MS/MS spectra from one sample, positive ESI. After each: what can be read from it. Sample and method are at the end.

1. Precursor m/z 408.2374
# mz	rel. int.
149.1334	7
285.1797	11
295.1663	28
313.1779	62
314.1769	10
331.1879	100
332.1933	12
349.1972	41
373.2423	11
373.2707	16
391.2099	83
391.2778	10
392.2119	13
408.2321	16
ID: C22H34NO6+; most likely C22H30O6 as [M+NH4]+. No structure assigned. tR 177 s.
Peak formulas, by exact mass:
295.1663 C20H23O2+
313.1779 C20H25O3+ loss of C2H9NO3
314.1769 C19H24NO3+ loss of C3H10O3
331.1879 C20H27O4+ loss of C2H7NO2
349.1972 C20H29O5+ loss of C2H5NO
391.2099 C22H31O6+ loss of NH3

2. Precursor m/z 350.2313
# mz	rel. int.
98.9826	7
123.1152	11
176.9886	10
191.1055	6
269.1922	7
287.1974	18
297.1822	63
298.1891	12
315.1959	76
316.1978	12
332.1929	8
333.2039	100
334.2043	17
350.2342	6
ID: C20H32NO4+; most likely C20H28O4 as [M+NH4]+. No structure assigned. tR 179 s.
Peak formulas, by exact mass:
123.1152 C9H15+
191.1055 C12H15O2+
269.1922 C19H25O+ loss of CH7NO3
287.1974 C19H27O2+ loss of CH5NO2
297.1822 C20H25O2+ loss of 2 H2O + NH3
315.1959 C20H27O3+ loss of H2O + NH3
333.2039 C20H29O4+ loss of NH3
350.2342 precursor

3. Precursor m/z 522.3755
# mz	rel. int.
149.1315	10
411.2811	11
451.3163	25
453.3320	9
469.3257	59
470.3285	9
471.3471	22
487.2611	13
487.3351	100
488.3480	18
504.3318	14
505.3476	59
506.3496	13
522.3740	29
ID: C30H52NO6+; most likely C30H48O6 as [M+NH4]+. No structure assigned. tR 189 s.
Peak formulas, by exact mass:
451.3163 C30H43O3+ loss of H9NO3
469.3257 C30H45O4+ loss of 2 H2O + NH3
487.3351 C30H47O5+ loss of H2O + NH3
505.3476 C30H49O6+ loss of NH3
522.3740 precursor

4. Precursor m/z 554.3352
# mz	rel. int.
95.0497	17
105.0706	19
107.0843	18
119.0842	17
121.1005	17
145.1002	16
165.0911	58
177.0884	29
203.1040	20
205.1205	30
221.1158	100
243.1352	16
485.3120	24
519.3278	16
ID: C29H48NO9+; most likely C29H44O9 as [M+NH4]+. No structure assigned. tR 189 s.
Peak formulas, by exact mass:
95.0497 C6H7O+
105.0706 C8H9+
107.0843 C8H11+
119.0842 C9H11+
145.1002 C11H13+
165.0911 C10H13O2+
203.1040 C13H15O2+
205.1205 C13H17O2+
221.1158 C13H17O3+
243.1352 C16H19O2+
485.3120 C26H45O8+ loss of C3H3NO

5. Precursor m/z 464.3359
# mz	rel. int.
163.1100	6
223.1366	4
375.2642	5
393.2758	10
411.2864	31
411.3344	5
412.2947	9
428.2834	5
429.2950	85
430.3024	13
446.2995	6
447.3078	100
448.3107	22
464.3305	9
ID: C27H46NO5+; most likely C27H42O5 as [M+NH4]+. No structure assigned. tR 191 s.
Peak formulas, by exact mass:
163.1100 C11H15O+
375.2642 C27H35O+ loss of H11NO4
393.2758 C27H37O2+ loss of H9NO3
411.2864 C27H39O3+ loss of 2 H2O + NH3
429.2950 C27H41O4+ loss of H2O + NH3
447.3078 C27H43O5+ loss of NH3
Candidates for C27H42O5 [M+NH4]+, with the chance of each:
CC(CCC(=O)O)C1CCC2(C)C3C(=O)CC4C(C)(C)C(O)CCC4(C)C3C(=O)CC12C, p=11%
not listed, p=89%

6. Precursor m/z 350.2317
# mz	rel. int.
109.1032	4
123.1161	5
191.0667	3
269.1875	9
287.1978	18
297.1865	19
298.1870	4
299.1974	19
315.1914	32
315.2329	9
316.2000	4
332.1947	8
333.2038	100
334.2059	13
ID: C20H32NO4+; most likely C20H28O4 as [M+NH4]+. No structure assigned. tR 195 s.
Peak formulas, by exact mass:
123.1161 C9H15+
269.1875 C19H25O+ loss of CH7NO3
287.1978 C19H27O2+ loss of CH5NO2
297.1865 C20H25O2+ loss of 2 H2O + NH3
315.1914 C20H27O3+ loss of H2O + NH3
333.2038 C20H29O4+ loss of NH3

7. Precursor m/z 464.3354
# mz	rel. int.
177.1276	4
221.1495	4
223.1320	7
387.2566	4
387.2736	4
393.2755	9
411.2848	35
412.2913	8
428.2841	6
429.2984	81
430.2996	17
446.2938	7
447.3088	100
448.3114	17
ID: C27H46NO5+; most likely C27H42O5 as [M+NH4]+. No structure assigned. tR 195 s.
Peak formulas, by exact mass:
177.1276 C12H17O+
223.1320 C13H19O3+
387.2566 C24H35O4+ loss of C3H11NO
393.2755 C27H37O2+ loss of H9NO3
411.2848 C27H39O3+ loss of 2 H2O + NH3
429.2984 C27H41O4+ loss of H2O + NH3
447.3088 C27H43O5+ loss of NH3
Candidates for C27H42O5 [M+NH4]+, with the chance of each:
CC(CCC(=O)O)C1CCC2(C)C3C(=O)CC4C(C)(C)C(O)CCC4(C)C3C(=O)CC12C, p=11%
not listed, p=89%

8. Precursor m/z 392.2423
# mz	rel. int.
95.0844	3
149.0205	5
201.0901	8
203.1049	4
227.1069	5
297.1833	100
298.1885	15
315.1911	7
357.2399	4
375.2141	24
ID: C22H34NO5+; most likely C22H30O5 as [M+NH4]+. No structure assigned. tR 196 s.
Peak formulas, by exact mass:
201.0901 C13H13O2+
297.1833 C20H25O2+ loss of C2H9NO3
315.1911 C20H27O3+ loss of C2H7NO2
375.2141 C22H31O5+ loss of NH3

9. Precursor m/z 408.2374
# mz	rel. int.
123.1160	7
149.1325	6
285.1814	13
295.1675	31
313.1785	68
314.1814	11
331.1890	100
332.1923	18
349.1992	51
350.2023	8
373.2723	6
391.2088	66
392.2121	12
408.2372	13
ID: C22H34NO6+; most likely C22H30O6 as [M+NH4]+. No structure assigned. tR 196 s.
Peak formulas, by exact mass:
123.1160 C9H15+
285.1814 C19H25O2+
295.1675 C20H23O2+
313.1785 C20H25O3+ loss of C2H9NO3
331.1890 C20H27O4+ loss of C2H7NO2
349.1992 C20H29O5+ loss of C2H5NO
391.2088 C22H31O6+ loss of NH3
408.2372 precursor

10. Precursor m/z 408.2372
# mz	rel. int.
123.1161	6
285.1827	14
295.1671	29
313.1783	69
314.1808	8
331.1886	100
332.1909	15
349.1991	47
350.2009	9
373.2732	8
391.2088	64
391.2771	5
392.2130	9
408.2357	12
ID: C22H34NO6+; most likely C22H30O6 as [M+NH4]+. No structure assigned. tR 196 s.
Peak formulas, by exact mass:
123.1161 C9H15+
285.1827 C19H25O2+
295.1671 C20H23O2+
313.1783 C20H25O3+ loss of C2H9NO3
331.1886 C20H27O4+ loss of C2H7NO2
349.1991 C20H29O5+ loss of C2H5NO
391.2088 C22H31O6+ loss of NH3
408.2357 precursor

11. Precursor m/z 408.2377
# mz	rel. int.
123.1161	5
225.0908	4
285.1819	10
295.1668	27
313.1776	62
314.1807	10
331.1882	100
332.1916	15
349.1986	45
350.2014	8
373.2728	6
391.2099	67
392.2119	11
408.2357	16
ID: C22H34NO6+; most likely C22H30O6 as [M+NH4]+. No structure assigned. tR 197 s.
Peak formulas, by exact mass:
123.1161 C9H15+
285.1819 C19H25O2+
295.1668 C20H23O2+
313.1776 C20H25O3+ loss of C2H9NO3
331.1882 C20H27O4+ loss of C2H7NO2
349.1986 C20H29O5+ loss of C2H5NO
391.2099 C22H31O6+ loss of NH3
408.2357 precursor

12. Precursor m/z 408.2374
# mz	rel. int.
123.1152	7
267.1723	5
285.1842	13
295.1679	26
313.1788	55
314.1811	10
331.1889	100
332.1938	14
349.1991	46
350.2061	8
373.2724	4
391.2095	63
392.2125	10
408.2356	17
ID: C22H34NO6+; most likely C22H30O6 as [M+NH4]+. No structure assigned. tR 198 s.
Peak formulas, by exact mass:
123.1152 C9H15+
267.1723 C19H23O+
285.1842 C19H25O2+
295.1679 C20H23O2+
313.1788 C20H25O3+ loss of C2H9NO3
331.1889 C20H27O4+ loss of C2H7NO2
349.1991 C20H29O5+ loss of C2H5NO
391.2095 C22H31O6+ loss of NH3
408.2356 precursor

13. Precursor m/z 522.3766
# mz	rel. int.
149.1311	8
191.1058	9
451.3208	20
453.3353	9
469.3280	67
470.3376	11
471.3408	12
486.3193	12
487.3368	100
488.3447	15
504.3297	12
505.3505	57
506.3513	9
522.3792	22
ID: C30H52NO6+; most likely C30H48O6 as [M+NH4]+. No structure assigned. tR 198 s.
Peak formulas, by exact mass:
191.1058 C12H15O2+
451.3208 C30H43O3+ loss of H9NO3
469.3280 C30H45O4+ loss of 2 H2O + NH3
487.3368 C30H47O5+ loss of H2O + NH3
505.3505 C30H49O6+ loss of NH3
522.3792 precursor

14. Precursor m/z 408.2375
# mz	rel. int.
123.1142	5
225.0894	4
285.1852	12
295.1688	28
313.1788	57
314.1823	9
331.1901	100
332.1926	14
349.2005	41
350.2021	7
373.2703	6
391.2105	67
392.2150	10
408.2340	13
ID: C22H34NO6+; most likely C22H30O6 as [M+NH4]+. No structure assigned. tR 198 s.
Peak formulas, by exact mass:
285.1852 C19H25O2+
295.1688 C20H23O2+
313.1788 C20H25O3+ loss of C2H9NO3
331.1901 C20H27O4+ loss of C2H7NO2
349.2005 C20H29O5+ loss of C2H5NO
391.2105 C22H31O6+ loss of NH3
408.2340 precursor

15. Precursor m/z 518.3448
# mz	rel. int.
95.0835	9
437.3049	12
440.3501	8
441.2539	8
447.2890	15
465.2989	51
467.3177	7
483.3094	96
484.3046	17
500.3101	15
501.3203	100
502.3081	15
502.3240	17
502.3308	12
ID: C30H48NO6+; most likely C30H44O6 as [M+NH4]+. No structure assigned. tR 199 s.
Peak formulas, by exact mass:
95.0835 C7H11+
437.3049 C29H41O3+ loss of CH7NO3
440.3501 C29H46NO2+ loss of CH2O4
447.2890 C30H39O3+ loss of H9NO3
465.2989 C30H41O4+ loss of 2 H2O + NH3
483.3094 C30H43O5+ loss of H2O + NH3
484.3046 C29H42NO5+ loss of CH6O
501.3203 C30H45O6+ loss of NH3

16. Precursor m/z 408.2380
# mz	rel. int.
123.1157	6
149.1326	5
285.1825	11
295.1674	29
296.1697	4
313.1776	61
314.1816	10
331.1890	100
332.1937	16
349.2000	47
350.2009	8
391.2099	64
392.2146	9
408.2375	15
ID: C22H34NO6+; most likely C22H30O6 as [M+NH4]+. No structure assigned. tR 200 s.
Peak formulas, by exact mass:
123.1157 C9H15+
285.1825 C19H25O2+
295.1674 C20H23O2+
313.1776 C20H25O3+ loss of C2H9NO3
331.1890 C20H27O4+ loss of C2H7NO2
349.2000 C20H29O5+ loss of C2H5NO
391.2099 C22H31O6+ loss of NH3
408.2375 precursor

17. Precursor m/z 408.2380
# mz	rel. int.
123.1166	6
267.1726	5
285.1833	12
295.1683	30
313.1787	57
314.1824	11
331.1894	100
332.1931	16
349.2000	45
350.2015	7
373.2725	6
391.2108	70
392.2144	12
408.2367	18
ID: C22H34NO6+; most likely C22H30O6 as [M+NH4]+. No structure assigned. tR 201 s.
Peak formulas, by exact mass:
123.1166 C9H15+
267.1726 C19H23O+
285.1833 C19H25O2+
295.1683 C20H23O2+
313.1787 C20H25O3+ loss of C2H9NO3
331.1894 C20H27O4+ loss of C2H7NO2
349.2000 C20H29O5+ loss of C2H5NO
391.2108 C22H31O6+ loss of NH3
408.2367 precursor

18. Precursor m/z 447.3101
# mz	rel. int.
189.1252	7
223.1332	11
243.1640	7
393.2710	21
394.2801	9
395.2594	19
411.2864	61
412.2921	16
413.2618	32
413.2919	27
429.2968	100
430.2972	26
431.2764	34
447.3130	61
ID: Ion formula C27H43O5+; adduct and structure open. tR 203 s.
Peak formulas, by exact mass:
189.1252 C13H17O+
223.1332 C13H19O3+
395.2594 C26H35O3+ loss of CH8O2
411.2864 C27H39O3+ loss of 2 H2O
429.2968 C27H41O4+ loss of H2O
431.2764 C26H39O5+ loss of CH4
447.3130 precursor
Candidates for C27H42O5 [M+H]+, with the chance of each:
CC(CCC(=O)O)C1CCC2(C)C3C(=O)CC4C(C)(C)C(O)CCC4(C)C3C(=O)CC12C, p=45%
not listed, p=55%

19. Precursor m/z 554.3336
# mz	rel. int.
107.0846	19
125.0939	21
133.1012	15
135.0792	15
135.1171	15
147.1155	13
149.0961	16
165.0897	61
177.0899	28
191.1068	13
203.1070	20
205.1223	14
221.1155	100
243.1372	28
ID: C29H48NO9+; most likely C29H44O9 as [M+NH4]+. No structure assigned. tR 204 s.
Peak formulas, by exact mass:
107.0846 C8H11+
135.0792 C9H11O+
135.1171 C10H15+
147.1155 C11H15+
149.0961 C10H13O+
165.0897 C10H13O2+
177.0899 C11H13O2+
191.1068 C12H15O2+
203.1070 C13H15O2+
205.1223 C13H17O2+
221.1155 C13H17O3+
243.1372 C16H19O2+

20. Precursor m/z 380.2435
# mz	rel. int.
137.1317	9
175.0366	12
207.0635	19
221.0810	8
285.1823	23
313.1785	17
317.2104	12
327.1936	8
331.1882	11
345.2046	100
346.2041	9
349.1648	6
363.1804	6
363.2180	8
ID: Ion formula C21H34NO5+; adduct and structure open. tR 206 s.
Peak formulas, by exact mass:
175.0366 C10H7O3+
207.0635 C11H11O4+
221.0810 C12H13O4+
285.1823 C19H25O2+ loss of C2H9NO3
313.1785 C20H25O3+ loss of CH9NO2
317.2104 C20H29O3+ loss of CH5NO2
327.1936 C21H27O3+ loss of 2 H2O + NH3
331.1882 C20H27O4+ loss of CH7NO
345.2046 C21H29O4+ loss of H2O + NH3
346.2041 C20H28NO4+ loss of CH6O
363.2180 C21H31O5+ loss of NH3

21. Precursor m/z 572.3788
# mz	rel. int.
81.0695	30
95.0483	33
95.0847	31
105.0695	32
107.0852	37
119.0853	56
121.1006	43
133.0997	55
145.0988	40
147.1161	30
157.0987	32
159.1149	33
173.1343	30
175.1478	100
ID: Level 3: related to the [M+NH4]+ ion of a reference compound, C=C1C(OC2OC(CO)C(O)C(O)C2O)CC2C(C)(C)C(O)CCC2(C)C1CCC(C)=CCO, with +C4H6O (+70.0419 Da). 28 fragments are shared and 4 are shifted. Formula C30H50O9, [M+NH4]+. Treat the relationship as a lead only. tR 208 s.
Peak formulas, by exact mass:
81.0695 C6H9+
95.0847 C7H11+
105.0695 C8H9+
107.0852 C8H11+
119.0853 C9H11+
147.1161 C11H15+
159.1149 C12H15+
175.1478 C13H19+

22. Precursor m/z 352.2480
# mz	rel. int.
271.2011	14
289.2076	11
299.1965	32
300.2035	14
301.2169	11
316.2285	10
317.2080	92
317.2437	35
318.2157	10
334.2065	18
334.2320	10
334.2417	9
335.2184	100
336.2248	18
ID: Ion formula C20H34NO4+; adduct and structure open. tR 210 s.
Peak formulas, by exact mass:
299.1965 C20H27O2+ loss of 2 H2O + NH3
316.2285 C20H30NO2+ loss of 2 H2O
317.2080 C20H29O3+ loss of H2O + NH3
335.2184 C20H31O4+ loss of NH3

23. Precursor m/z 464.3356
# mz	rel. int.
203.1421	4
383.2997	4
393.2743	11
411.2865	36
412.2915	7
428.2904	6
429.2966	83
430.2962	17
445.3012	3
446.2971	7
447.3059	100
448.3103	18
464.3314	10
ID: C27H46NO5+; most likely C27H42O5 as [M+NH4]+. No structure assigned. tR 211 s.
Peak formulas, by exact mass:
393.2743 C27H37O2+ loss of H9NO3
411.2865 C27H39O3+ loss of 2 H2O + NH3
429.2966 C27H41O4+ loss of H2O + NH3
430.2962 C26H40NO4+ loss of CH6O
447.3059 C27H43O5+ loss of NH3
464.3314 precursor
Candidates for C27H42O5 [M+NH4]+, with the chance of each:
CC(CCC(=O)O)C1CCC2(C)C3C(=O)CC4C(C)(C)C(O)CCC4(C)C3C(=O)CC12C, p=11%
not listed, p=89%

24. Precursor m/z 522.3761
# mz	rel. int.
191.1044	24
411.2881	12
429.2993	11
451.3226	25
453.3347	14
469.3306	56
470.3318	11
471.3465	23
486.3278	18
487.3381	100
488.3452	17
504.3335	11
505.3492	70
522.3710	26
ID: C30H52NO6+; most likely C30H48O6 as [M+NH4]+. No structure assigned. tR 213 s.
Peak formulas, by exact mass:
191.1044 C12H15O2+
411.2881 C27H39O3+
429.2993 C27H41O4+ loss of C3H11NO2
451.3226 C30H43O3+ loss of H9NO3
469.3306 C30H45O4+ loss of 2 H2O + NH3
487.3381 C30H47O5+ loss of H2O + NH3
505.3492 C30H49O6+ loss of NH3

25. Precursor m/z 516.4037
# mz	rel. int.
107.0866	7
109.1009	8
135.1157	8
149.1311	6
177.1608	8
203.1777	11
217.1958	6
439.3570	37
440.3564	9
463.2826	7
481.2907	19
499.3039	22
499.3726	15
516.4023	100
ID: Ion formula C32H54NO4+; adduct and structure open. tR 213 s.
Peak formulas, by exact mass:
107.0866 C8H11+
109.1009 C8H13+
135.1157 C10H15+
439.3570 C30H47O2+ loss of C2H7NO2
440.3564 C29H46NO2+ loss of C3H8O2
499.3726 C32H51O4+ loss of NH3
516.4023 precursor

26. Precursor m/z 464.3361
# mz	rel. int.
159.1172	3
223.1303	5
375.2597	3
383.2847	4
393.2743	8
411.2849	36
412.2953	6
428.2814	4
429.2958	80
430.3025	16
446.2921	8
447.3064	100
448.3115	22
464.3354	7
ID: C27H46NO5+; most likely C27H42O5 as [M+NH4]+. No structure assigned. tR 216 s.
Peak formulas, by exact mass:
223.1303 C13H19O3+
393.2743 C27H37O2+ loss of H9NO3
411.2849 C27H39O3+ loss of 2 H2O + NH3
429.2958 C27H41O4+ loss of H2O + NH3
447.3064 C27H43O5+ loss of NH3
464.3354 precursor
Candidates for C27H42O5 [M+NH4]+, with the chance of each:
CC(CCC(=O)O)C1CCC2(C)C3C(=O)CC4C(C)(C)C(O)CCC4(C)C3C(=O)CC12C, p=11%
not listed, p=89%

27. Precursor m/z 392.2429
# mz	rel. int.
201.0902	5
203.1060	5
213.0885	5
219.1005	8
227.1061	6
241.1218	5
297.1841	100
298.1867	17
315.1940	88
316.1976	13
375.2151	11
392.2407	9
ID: C22H34NO5+; most likely C22H30O5 as [M+NH4]+. No structure assigned. tR 223 s.
Peak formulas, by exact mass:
201.0902 C13H13O2+
203.1060 C13H15O2+
213.0885 C14H13O2+
219.1005 C13H15O3+
297.1841 C20H25O2+ loss of C2H9NO3
315.1940 C20H27O3+ loss of C2H7NO2
375.2151 C22H31O5+ loss of NH3
392.2407 precursor

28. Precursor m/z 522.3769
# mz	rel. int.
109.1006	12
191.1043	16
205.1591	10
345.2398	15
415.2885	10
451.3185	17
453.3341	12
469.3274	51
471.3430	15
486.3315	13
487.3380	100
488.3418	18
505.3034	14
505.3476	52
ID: Ion formula C30H52NO6+; adduct and structure open. tR 228 s.
Peak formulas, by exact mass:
109.1006 C8H13+
191.1043 C12H15O2+
205.1591 C14H21O+
345.2398 C22H33O3+
451.3185 C30H43O3+ loss of H9NO3
469.3274 C30H45O4+ loss of 2 H2O + NH3
487.3380 C30H47O5+ loss of H2O + NH3
505.3476 C30H49O6+ loss of NH3

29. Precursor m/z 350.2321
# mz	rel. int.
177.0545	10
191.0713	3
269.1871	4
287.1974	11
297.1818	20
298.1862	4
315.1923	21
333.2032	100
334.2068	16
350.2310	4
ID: C20H32NO4+; most likely C20H28O4 as [M+NH4]+. No structure assigned. tR 232 s.
Peak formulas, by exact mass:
177.0545 C10H9O3+
287.1974 C19H27O2+ loss of CH5NO2
297.1818 C20H25O2+ loss of 2 H2O + NH3
315.1923 C20H27O3+ loss of H2O + NH3
333.2032 C20H29O4+ loss of NH3
350.2310 precursor

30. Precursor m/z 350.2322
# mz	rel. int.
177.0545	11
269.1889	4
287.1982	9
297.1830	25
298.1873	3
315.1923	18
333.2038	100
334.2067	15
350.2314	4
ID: C20H32NO4+; most likely C20H28O4 as [M+NH4]+. No structure assigned. tR 235 s.
Peak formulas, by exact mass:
177.0545 C10H9O3+
287.1982 C19H27O2+ loss of CH5NO2
297.1830 C20H25O2+ loss of 2 H2O + NH3
315.1923 C20H27O3+ loss of H2O + NH3
333.2038 C20H29O4+ loss of NH3
350.2314 precursor

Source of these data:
Sample origin: Euphorbia platyclada
Instrument: Maxis II q-TOF
Preparation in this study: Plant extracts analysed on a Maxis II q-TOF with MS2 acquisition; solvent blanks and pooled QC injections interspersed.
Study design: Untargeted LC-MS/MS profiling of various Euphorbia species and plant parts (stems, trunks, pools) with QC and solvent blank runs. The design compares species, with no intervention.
Project: Various plant parts
Repository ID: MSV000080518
